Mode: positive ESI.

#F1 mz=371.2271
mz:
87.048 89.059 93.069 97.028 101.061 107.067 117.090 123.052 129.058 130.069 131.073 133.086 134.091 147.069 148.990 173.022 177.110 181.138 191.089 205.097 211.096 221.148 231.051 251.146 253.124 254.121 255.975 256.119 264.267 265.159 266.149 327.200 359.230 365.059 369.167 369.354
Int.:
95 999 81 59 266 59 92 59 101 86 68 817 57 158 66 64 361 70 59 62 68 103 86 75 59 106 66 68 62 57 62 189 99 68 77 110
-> The ion is C16H35O9+. (p = 0.91). Eluted at 131 s.
Peaks:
89.059 = C4H9O2+
93.069 = C7H9+
97.028 = C5H5O2+
117.090 = C6H13O2+
133.086 = C6H13O3+
177.110 = C8H17O4+
327.200 = C14H31O8+ loss of C2H4O

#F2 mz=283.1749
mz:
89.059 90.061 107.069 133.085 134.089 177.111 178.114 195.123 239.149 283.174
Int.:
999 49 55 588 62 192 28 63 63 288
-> [M+H]+, C12H26O7, OCCOCCOCCOCCOCCOCCO, Hexaethylene glycol [level 2]. (Organooxygen compounds). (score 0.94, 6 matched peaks). Eluted at 140 s.
Peaks:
89.059 = C4H9O2+ from *CCOCCO
133.085 = C6H13O3+ from *CCOCCOCCO
177.111 = C8H17O4+ from *CCOCCOCCOCCO
283.174 = precursor

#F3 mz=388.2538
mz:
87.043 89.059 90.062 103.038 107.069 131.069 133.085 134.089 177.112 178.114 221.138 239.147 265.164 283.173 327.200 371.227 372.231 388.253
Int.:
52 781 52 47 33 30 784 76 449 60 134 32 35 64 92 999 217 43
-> Octaethylene glycol, OCCOCCOCCOCCOCCOCCOCCOCCO; C16H34O9, [M+NH4]+. No standard was run. Likely class: Organooxygen compounds. (p = 0.90). Eluted at 149 s.
Ranked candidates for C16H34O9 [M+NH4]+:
0.90 Octaethylene glycol, OCCOCCOCCOCCOCCOCCOCCOCCO
0.10 something else
Peaks:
87.043 = C4H7O2+
89.059 = C4H9O2+ from *CCOCCO
103.038 = C4H7O3+
133.085 = C6H13O3+ from *CCOCCOCCO
177.112 = C8H17O4+ from *CCOCCOCCOCCO
283.173 = C12H27O7+ from *OCCOCCOCCOCCOCCOCCO
327.200 = C14H31O8+ from *OCCOCCOCCOCCOCCOCCOCCO
371.227 = C16H35O9+ loss of NH3
388.253 = precursor

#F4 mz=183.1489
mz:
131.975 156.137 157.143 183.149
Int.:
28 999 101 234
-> Ion C10H19N2O+, likely [M+H]+ of C10H18N2O; structure open. (p = 0.97). Eluted at 170 s.
Peaks:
156.137 = C9H18NO+ loss of HCN
183.149 = precursor

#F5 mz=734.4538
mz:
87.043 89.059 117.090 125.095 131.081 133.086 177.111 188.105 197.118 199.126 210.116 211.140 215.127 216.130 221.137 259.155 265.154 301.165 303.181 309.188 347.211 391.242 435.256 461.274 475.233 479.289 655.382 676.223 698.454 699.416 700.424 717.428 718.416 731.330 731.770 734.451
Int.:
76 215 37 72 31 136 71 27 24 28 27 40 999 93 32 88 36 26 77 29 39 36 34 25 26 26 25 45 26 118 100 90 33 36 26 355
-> Ion C33H68NO16+, likely [M+NH4]+ of C33H64O16; structure open. (p = 0.91). Eluted at 185 s.
Ranked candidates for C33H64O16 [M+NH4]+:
0.19 O=C(O)CCCCCCCC(=O)OCCOCCOCCOCCOCCOCCOCCOCCOCCOCCOCCOCCO (in silico)
0.81 something else
Peaks:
87.043 = C4H7O2+
89.059 = C4H9O2+
125.095 = C8H13O+
133.086 = C6H13O3+
177.111 = C8H17O4+
215.127 = C11H19O4+
734.451 = precursor

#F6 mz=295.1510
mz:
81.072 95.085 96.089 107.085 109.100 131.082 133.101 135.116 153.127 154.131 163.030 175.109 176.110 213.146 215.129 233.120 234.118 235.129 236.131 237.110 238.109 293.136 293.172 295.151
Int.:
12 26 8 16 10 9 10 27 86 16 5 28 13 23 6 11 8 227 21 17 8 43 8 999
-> Ion C14H24NaO5+, likely [M+Na]+ of C14H24O5; structure open. (p = 0.94). Eluted at 199 s.
Ranked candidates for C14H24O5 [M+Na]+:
0.32 CC(=O)OC1CC(C(C)(C)O)C(OC(C)=O)CC1C
0.05 CC(=O)OCC(C)C1OCC(OC(C)=O)C(C)C1C
0.05 CCC1(C(C)C)OC(OC(C)=O)C(OC(C)=O)C1C
0.04 [(3R,4S)-2-acetyloxy-4,5,5-triethyloxolan-3-yl] acetate, CCC1C(OC(C)=O)C(OC(C)=O)OC1(CC)CC
0.54 something else
Peaks:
95.085 = C7H11+
107.085 = C8H11+
109.100 = C8H13+
133.101 = C10H13+
135.116 = C10H15+
153.127 = C10H17O+
175.109 = C10H16NaO+
213.146 = C12H21O3+ loss of C2H3NaO2
235.129 = C12H20NaO3+ loss of C2H4O2
295.151 = precursor

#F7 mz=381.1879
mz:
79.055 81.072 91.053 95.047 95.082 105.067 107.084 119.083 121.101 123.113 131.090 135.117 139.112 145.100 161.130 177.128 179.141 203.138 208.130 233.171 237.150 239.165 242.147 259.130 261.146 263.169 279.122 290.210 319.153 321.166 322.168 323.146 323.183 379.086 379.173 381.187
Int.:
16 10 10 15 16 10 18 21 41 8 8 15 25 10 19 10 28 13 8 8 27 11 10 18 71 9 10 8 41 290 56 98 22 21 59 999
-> Ion C18H30NaO7+, likely [M+Na]+ of C18H30O7; structure open. Likely class: Carboxylic acids and derivatives. (p = 0.94). Eluted at 217 s.
Ranked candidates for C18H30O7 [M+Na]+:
0.18 2-[6-(2,4-diacetyloxybutyl)-3-methyloxan-2-yl]ethyl acetate, CC(=O)OCCC(CC1CCC(C)C(CCOC(C)=O)O1)OC(C)=O
0.82 something else
Peaks:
95.047 = C4H8NaO+
107.084 = C8H11+
121.101 = C9H13+
179.141 = C12H19O+
259.130 = C14H20NaO3+
261.146 = C16H21O3+
321.166 = C16H26NaO5+ loss of C2H4O2
323.146 = C15H24NaO6+ loss of C3H6O
323.183 = C18H27O5+ loss of H3NaO2
381.187 = precursor

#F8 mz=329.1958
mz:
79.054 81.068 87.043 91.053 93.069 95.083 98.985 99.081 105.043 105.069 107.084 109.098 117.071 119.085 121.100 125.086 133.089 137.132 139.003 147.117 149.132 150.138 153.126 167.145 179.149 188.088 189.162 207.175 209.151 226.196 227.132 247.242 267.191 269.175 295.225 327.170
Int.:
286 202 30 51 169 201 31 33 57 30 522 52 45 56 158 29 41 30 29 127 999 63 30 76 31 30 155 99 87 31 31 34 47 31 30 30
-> Ion C17H29O6+, likely [M+H]+ of C17H28O6; structure open. (p = 0.92). Eluted at 236 s.
Peaks:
79.054 = C6H7+
93.069 = C7H9+
107.084 = C8H11+
119.085 = C9H11+
121.100 = C9H13+
147.117 = C11H15+
149.132 = C11H17+
189.162 = C14H21+

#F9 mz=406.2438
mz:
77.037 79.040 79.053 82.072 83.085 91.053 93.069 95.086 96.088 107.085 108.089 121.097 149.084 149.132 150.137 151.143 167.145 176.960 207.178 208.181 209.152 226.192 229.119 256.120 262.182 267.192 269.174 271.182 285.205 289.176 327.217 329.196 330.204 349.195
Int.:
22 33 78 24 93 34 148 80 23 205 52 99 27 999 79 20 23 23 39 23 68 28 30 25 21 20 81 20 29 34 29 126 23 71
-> Ion C19H36NO8+, likely [M+NH4]+ of C19H32O8; structure open. Likely class: Carboxylic acids and derivatives. (p = 0.94). Eluted at 242 s.
Peaks:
79.053 = C6H7+
83.085 = C6H11+
93.069 = C7H9+
95.086 = C7H11+
107.085 = C8H11+
149.132 = C11H17+
209.152 = C13H21O2+

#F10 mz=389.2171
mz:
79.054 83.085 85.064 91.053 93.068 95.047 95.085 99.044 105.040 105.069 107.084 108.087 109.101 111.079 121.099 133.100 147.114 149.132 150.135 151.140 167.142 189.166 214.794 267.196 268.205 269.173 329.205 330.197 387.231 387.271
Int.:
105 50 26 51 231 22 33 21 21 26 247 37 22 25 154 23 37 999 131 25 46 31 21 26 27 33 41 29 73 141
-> Ion C19H33O8+, likely [M+H]+ of C19H32O8; structure open. Likely class: Carboxylic acids and derivatives. Another ion of the same compound would help confirm this. (p = 0.92). Eluted at 243 s.
Peaks:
79.054 = C6H7+
83.085 = C6H11+
91.053 = C7H7+
93.068 = C7H9+
107.084 = C8H11+
149.132 = C11H17+
167.142 = C11H19O+

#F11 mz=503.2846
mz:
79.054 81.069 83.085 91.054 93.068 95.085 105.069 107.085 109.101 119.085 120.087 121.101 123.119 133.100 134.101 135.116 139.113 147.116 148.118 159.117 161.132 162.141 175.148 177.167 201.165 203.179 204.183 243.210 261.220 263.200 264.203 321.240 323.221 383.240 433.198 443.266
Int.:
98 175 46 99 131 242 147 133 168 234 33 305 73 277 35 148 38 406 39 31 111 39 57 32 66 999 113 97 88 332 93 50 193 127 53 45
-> The ion is C25H43O10+. Another ion of the same compound would help confirm this. (p = 0.93). Eluted at 278 s.
Peaks:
79.054 = C6H7+
81.069 = C6H9+
83.085 = C6H11+
91.054 = C7H7+
93.068 = C7H9+
95.085 = C7H11+
105.069 = C8H9+
107.085 = C8H11+
109.101 = C8H13+
119.085 = C9H11+
121.101 = C9H13+
133.100 = C10H13+
135.116 = C10H15+
147.116 = C11H15+
161.132 = C12H17+
175.148 = C13H19+
203.179 = C15H23+
243.210 = C18H27+
261.220 = C18H29O+
263.200 = C17H27O2+
321.240 = C20H33O3+
323.221 = C19H31O4+
383.240 = C21H35O6+

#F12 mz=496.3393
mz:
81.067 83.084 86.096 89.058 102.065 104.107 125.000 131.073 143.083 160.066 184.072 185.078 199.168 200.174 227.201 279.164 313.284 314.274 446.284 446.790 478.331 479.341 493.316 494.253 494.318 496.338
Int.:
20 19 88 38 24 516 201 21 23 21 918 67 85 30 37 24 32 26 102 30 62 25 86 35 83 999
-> Fragments are those of a lysophosphatidylcholine. Mass fits LPC 16:0, C24H50NO7P, as [M+H]+. Eluted at 298 s.
Peaks:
86.096 = C5H12N+
104.107 = C5H14NO+
125.000 = C2H6O4P+
184.072 = C5H15NO4P+
199.168 = C12H23O2+
496.338 = precursor

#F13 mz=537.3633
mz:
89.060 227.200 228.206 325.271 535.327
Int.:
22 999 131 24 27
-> The ion is C27H53O10+. (p = 0.93). Eluted at 344 s.
Peaks:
227.200 = C14H27O2+

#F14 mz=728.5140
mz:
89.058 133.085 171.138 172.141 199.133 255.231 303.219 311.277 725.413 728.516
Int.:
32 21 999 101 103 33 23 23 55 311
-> Ion C36H74NO13+, likely [M+NH4]+ of C36H70O13; structure open. (p = 0.97). Eluted at 366 s.
Ranked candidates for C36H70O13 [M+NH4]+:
0.45 CCCCCCCC(=O)OCCOCCOCCOCCOCCOCCOCCOCCOCCOCCOC(=O)CCCCCCC
0.15 CCCCCCCC(=O)OCCOCCOCCOCCOCCOCCOCCOCCOCCOCCOC(=O)C(CC)CCCC
0.04 CCCCC(CC)C(=O)OCCOCCOCCOCCOCCOCCOCCOCCOCCOCCOC(=O)C(CC)CCCC
0.36 something else
Peaks:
171.138 = C10H19O2+
199.133 = C11H19O3+
728.516 = precursor

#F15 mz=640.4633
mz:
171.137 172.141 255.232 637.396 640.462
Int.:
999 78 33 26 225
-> Ion C32H66NO11+, likely [M+NH4]+ of C32H62O11; structure open. Likely class: Fatty Acyls. (p = 0.96). Eluted at 370 s.
Ranked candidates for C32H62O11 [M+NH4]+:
0.49 CCCCCCCC(=O)OCCOCCOCCOCCOCCOCCOCCOCCOC(=O)CCCCCCC
0.05 CCCCCCCC(=O)OCCOCCOCCOCCOCCOCCOCCOCCOC(=O)C(CC)CCCC
0.46 something else
Peaks:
171.137 = C10H19O2+
640.462 = precursor

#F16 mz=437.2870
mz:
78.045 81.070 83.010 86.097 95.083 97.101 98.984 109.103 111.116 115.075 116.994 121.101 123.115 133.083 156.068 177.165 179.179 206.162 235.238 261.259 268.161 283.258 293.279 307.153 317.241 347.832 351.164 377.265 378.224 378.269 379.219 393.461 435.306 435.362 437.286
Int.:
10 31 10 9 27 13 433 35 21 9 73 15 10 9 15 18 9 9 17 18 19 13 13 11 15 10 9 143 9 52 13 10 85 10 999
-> Ion C23H42NaO6+, likely [M+Na]+ of C23H42O6; structure open. (p = 0.95). Eluted at 390 s.
Ranked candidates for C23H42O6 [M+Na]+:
0.07 CCCCCCCCCCCCCCC(OC(C)=O)C(COC(C)=O)OC(C)=O (in silico)
0.05 methyl 9,10-diacetyloxyoctadecanoate, CCCCCCCCC(OC(C)=O)C(CCCCCCCC(=O)OC)OC(C)=O
0.03 CCCCCCCCCCCCCC(CC(COC(C)=O)OC(C)=O)OC(C)=O (in silico)
0.85 something else
Peaks:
81.070 = C6H9+
111.116 = C8H15+
377.265 = C21H38NaO4+ loss of C2H4O2
437.286 = precursor

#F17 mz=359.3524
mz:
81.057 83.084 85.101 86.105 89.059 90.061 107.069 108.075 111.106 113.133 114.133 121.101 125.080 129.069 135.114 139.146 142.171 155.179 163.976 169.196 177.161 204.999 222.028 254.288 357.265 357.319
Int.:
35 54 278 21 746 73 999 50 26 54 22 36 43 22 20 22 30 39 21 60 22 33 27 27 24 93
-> Ion C22H47O3+, likely [M+H]+ of C22H46O3; structure open. (p = 0.96). Eluted at 479 s.
Ranked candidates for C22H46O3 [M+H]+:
0.42 2-(2-octadecoxyethoxy)ethanol, CCCCCCCCCCCCCCCCCCOCCOCCO
0.06 2-[2-(16-methylheptadecoxy)ethoxy]ethanol, CC(C)CCCCCCCCCCCCCCCOCCOCCO
0.52 something else
Peaks:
85.101 = C6H13+
107.069 = C4H11O3+
113.133 = C8H17+

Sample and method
Organism or sample type: Homo sapiens
Mass spectrometer: maXis
Material: feces (swab extract)
Extract: 90% ethanol-water
Project: AMG Veg 500 09222016
Keywords: fecal, American Gut, plant eaters
